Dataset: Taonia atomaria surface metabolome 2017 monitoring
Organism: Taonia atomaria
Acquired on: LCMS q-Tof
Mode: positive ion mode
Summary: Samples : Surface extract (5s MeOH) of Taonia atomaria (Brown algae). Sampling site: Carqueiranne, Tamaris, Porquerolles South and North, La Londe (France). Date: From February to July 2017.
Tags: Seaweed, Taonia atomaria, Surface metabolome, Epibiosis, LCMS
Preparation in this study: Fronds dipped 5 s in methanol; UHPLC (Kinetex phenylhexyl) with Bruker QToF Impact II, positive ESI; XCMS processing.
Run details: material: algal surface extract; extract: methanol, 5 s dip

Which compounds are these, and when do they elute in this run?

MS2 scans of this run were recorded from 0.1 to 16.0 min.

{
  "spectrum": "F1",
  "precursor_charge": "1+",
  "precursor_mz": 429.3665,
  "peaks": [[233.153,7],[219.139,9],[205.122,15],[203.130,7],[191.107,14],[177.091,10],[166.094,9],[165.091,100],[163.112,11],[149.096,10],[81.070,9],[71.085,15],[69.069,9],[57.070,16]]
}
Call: Fragment formulas: 205.122 C13H17O2+, 191.107 C12H15O2+, 165.091 C10H13O2+, 163.112 C11H15O+, 71.085 C5H11+, 57.070 C4H9+. Ion formula C29H49O2+; adduct and structure open. Likely class: Prenol lipids. Retention time: 11.69 min.
Ranked candidates: 0.12 Cc1c(C)c2c(c(C)c1O)C=CC(C)(CCCC(C)CCCC(C)CCCC(C)C)O2 as [M+H]+; 0.09 Tocopherylquinone, CC1=C(C)C(=O)C(CCC(C)(O)CCCC(C)CCCC(C)CCCC(C)C)=C(C)C1=O as [M+H-H2O]+; 0.04 Cc1c(C)c2c(c(C)c1O)CCC(C)(CCCC(C)CCCC(C)CCCC(C)(C)O)O2 as [M+H-H2O]+; 0.03 13-hydroxy-alpha-tocopherol, Cc1c(C)c2c(c(C)c1O)CCC(C)(CCCC(C)CCCC(C)CCCC(C)CO)O2 as [M+H-H2O]+; 0.72 something else

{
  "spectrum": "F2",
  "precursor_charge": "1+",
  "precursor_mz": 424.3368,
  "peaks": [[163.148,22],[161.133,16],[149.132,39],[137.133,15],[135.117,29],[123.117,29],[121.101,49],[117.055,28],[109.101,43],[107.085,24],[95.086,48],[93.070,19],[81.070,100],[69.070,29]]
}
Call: Main product ions: 121.101 C9H13+, 109.101 C8H13+, 95.086 C7H11+, 81.070 C6H9+. Ion C25H46NO4+, likely [M+NH4]+ of C25H42O4; structure open. Likely class: Prenol lipids. Retention time: 10.62 min.

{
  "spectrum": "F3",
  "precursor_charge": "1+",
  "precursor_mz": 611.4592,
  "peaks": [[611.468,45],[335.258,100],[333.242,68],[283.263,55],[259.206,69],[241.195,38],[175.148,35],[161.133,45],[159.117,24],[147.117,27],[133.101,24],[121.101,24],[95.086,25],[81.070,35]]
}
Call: Assigned ions: 335.258 C21H35O3+, 333.242 C21H33O3+, 283.263 C18H35O2+, 259.206 C18H27O+. Ion formula C39H63O5+; adduct and structure open. Retention time: 11.26 min.

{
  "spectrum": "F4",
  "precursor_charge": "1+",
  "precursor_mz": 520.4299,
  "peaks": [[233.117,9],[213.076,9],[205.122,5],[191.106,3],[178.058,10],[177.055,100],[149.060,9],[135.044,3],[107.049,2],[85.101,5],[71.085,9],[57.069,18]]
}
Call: Main product ions: 233.117 C14H17O3+, 205.122 C13H17O2+, 177.055 C10H9O3+, 149.060 C9H9O2+, 71.085 C5H11+, 57.069 C4H9+. Ion C32H58NO4+, likely [M+NH4]+ of C32H54O4; structure open. Retention time: 12.08 min.

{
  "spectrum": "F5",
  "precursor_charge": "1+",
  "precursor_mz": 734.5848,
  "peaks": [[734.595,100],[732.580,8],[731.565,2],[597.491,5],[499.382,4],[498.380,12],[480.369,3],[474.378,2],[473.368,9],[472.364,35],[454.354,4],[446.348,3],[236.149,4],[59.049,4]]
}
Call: Main product ions: 498.380 C28H52NO6+, 472.364 C26H50NO6+, 236.149 C10H22NO5+. [M+H]+ of DGTS 34:3, C44H79NO7 (rule-based lipid annotation). Only the total of carbons and double bonds is known. Retention time: 11.80 min.

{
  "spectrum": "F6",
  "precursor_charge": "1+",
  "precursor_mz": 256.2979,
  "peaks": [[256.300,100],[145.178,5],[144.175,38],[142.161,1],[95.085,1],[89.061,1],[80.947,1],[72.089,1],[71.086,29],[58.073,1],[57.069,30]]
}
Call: Assigned ions: 144.175 C9H22N+, 71.086 C5H11+, 57.069 C4H9+. Ion formula C17H38N+; adduct and structure open. Likely class: Organonitrogen compounds. Retention time: 13.66 min.

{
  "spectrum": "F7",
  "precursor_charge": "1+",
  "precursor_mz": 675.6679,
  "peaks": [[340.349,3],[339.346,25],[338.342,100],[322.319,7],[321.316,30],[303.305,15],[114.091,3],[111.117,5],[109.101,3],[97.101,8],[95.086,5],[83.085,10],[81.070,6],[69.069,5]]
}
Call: Peaks explained: 338.342 C22H44NO+, 321.316 C22H41O+, 303.305 C22H39+. Ion formula C44H87N2O2+; adduct and structure open. Likely class: Fatty Acyls. Retention time: 11.10 min.

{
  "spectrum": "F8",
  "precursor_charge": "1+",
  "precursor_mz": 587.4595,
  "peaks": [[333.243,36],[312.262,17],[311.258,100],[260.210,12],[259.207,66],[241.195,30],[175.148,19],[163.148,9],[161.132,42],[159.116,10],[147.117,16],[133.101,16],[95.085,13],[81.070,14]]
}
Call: Peaks explained: 333.243 C21H33O3+, 311.258 C19H35O3+, 259.207 C18H27O+, 241.195 C18H25+, 175.148 C13H19+, 161.132 C12H17+. Best ion formula, uncertain: C37H63O5+. Retention time: 11.39 min.

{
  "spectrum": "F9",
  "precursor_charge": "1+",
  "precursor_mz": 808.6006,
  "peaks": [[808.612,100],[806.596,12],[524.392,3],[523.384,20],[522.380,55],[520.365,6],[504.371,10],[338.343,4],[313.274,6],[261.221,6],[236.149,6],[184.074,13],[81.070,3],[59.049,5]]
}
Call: Fragments: 522.380 C30H52NO6+, 520.365 C30H50NO6+, 313.274 C19H37O3+, 261.221 C18H29O+, 236.149 C10H22NO5+, 59.049 C3H7O+. Lipid: DGTS 40:8 (C50H81NO7, [M+H]+). Only the total of carbons and double bonds is known. Retention time: 11.62 min.
